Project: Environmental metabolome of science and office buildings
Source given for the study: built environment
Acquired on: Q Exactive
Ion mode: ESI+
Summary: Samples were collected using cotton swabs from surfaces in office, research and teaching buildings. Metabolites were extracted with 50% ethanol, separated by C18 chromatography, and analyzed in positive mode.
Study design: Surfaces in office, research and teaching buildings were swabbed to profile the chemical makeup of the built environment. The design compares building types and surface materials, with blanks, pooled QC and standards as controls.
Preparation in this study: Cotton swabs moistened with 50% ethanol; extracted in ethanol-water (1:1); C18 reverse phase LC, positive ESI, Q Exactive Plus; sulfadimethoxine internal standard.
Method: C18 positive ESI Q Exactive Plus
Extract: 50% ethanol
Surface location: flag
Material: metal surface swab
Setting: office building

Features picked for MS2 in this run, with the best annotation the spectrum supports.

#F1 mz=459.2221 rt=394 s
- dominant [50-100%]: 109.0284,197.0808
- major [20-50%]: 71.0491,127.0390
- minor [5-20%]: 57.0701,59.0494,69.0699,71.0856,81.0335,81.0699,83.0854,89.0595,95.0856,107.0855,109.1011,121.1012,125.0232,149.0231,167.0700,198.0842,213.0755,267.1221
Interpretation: Composition C22H35O10+; not identified further.
Peak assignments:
57.0701 = C4H9+
59.0494 = C3H7O+
69.0699 = C5H9+
71.0491 = C4H7O+
71.0856 = C5H11+
81.0335 = C5H5O+
81.0699 = C6H9+
83.0854 = C6H11+
89.0595 = C4H9O2+
95.0856 = C7H11+
107.0855 = C8H11+
109.0284 = C6H5O2+
109.1011 = C8H13+
121.1012 = C9H13+
125.0232 = C6H5O3+
127.0390 = C6H7O3+
149.0231 = C8H5O3+
167.0700 = C9H11O3+
197.0808 = C10H13O4+
213.0755 = C10H13O5+
267.1221 = C14H19O5+

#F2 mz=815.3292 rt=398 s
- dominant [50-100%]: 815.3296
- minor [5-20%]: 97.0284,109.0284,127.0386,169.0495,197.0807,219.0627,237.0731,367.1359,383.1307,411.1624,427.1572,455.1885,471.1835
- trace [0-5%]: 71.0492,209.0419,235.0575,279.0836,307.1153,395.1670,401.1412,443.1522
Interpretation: C36H56NaO19+; most likely C36H56O19 as [M+Na]+. No structure assigned.
Peak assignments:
71.0492 = C4H7O+
97.0284 = C5H5O2+
109.0284 = C6H5O2+
127.0386 = C6H7O3+
169.0495 = C8H9O4+
197.0807 = C10H13O4+
209.0419 = C8H10NaO5+
219.0627 = C10H12NaO4+
235.0575 = C10H12NaO5+
237.0731 = C10H14NaO5+
279.0836 = C12H16NaO6+
307.1153 = C14H20NaO6+
367.1359 = C16H24NaO8+
383.1307 = C16H24NaO9+
395.1670 = C18H28NaO8+
401.1412 = C16H26NaO10+
411.1624 = C18H28NaO9+
427.1572 = C18H28NaO10+
443.1522 = C18H28NaO11+
455.1885 = C20H32NaO10+
471.1835 = C20H32NaO11+
815.3296 = C36H56NaO19+ (precursor)

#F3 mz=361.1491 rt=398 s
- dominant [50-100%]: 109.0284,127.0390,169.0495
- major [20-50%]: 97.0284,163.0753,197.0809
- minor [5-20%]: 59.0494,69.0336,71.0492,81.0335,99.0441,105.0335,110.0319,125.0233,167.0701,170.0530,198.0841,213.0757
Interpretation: C16H25O9+; most likely C16H24O9 as [M+H]+. No structure assigned.
Peak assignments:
59.0494 = C3H7O+
69.0336 = C4H5O+
71.0492 = C4H7O+
81.0335 = C5H5O+
97.0284 = C5H5O2+
99.0441 = C5H7O2+
105.0335 = C7H5O+
109.0284 = C6H5O2+
125.0233 = C6H5O3+
127.0390 = C6H7O3+
163.0753 = C10H11O2+
167.0701 = C9H11O3+
169.0495 = C8H9O4+
197.0809 = C10H13O4+
213.0757 = C10H13O5+

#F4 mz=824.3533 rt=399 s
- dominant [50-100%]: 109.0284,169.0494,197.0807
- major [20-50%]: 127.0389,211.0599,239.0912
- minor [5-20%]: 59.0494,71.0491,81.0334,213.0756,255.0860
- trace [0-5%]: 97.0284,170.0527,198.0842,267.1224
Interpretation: C36H58NO20+; most likely C36H54O20 as [M+NH4]+. No structure assigned.
Peak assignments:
59.0494 = C3H7O+
71.0491 = C4H7O+
81.0334 = C5H5O+
97.0284 = C5H5O2+
109.0284 = C6H5O2+
127.0389 = C6H7O3+
169.0494 = C8H9O4+
197.0807 = C10H13O4+
211.0599 = C10H11O5+
213.0756 = C10H13O5+
239.0912 = C12H15O5+
255.0860 = C12H15O6+
267.1224 = C14H19O5+

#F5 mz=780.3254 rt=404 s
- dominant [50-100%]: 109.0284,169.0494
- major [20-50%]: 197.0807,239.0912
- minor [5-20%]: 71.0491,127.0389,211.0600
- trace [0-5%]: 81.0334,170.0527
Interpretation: C34H54NO19+; most likely C34H50O19 as [M+NH4]+. No structure assigned.
Candidates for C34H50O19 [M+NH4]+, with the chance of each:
CC(=O)OC1C(COC(=O)C(C)C)OC(OC2(COC(=O)C(C)C)OC(COC(=O)C(C)C)C(OC(C)=O)C2OC(C)=O)C(OC(C)=O)C1OC(C)=O, p=0.21
none of these, p=0.79
Peak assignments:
71.0491 = C4H7O+
81.0334 = C5H5O+
109.0284 = C6H5O2+
127.0389 = C6H7O3+
169.0494 = C8H9O4+
197.0807 = C10H13O4+
211.0600 = C10H11O5+
239.0912 = C12H15O5+
